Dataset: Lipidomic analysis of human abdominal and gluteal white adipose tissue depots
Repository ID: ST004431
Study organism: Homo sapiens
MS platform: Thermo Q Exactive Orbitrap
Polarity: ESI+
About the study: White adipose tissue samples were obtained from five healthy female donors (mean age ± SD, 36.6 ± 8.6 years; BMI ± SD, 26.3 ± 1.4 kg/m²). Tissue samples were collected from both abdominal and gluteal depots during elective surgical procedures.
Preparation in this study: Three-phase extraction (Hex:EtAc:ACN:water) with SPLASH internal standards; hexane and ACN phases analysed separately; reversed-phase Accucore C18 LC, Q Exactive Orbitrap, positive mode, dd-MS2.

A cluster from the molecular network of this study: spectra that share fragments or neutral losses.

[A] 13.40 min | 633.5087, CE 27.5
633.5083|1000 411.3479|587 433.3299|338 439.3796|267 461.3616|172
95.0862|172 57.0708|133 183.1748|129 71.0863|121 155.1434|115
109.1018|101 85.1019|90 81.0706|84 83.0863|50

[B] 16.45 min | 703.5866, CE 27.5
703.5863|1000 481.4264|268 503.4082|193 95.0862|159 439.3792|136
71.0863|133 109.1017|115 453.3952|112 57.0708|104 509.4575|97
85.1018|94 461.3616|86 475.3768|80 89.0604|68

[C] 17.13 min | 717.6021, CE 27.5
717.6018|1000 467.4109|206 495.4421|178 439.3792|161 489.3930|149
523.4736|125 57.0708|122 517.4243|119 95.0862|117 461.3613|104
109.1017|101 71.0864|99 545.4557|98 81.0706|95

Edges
C = B +CH2 (14.0155)
B = A +C5H10 (70.0779)

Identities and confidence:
B: Fragments: 503.4082 C30H56NaO4+, 95.0862 C7H11+, 71.0863 C5H11+. Best ion formula, uncertain: C42H80NaO6+.
C: Ion C43H82NaO6+, likely [M+Na]+ of C43H82O6; structure open. Class: Glycerolipids.
A: Best ion formula, uncertain: C37H70NaO6+.
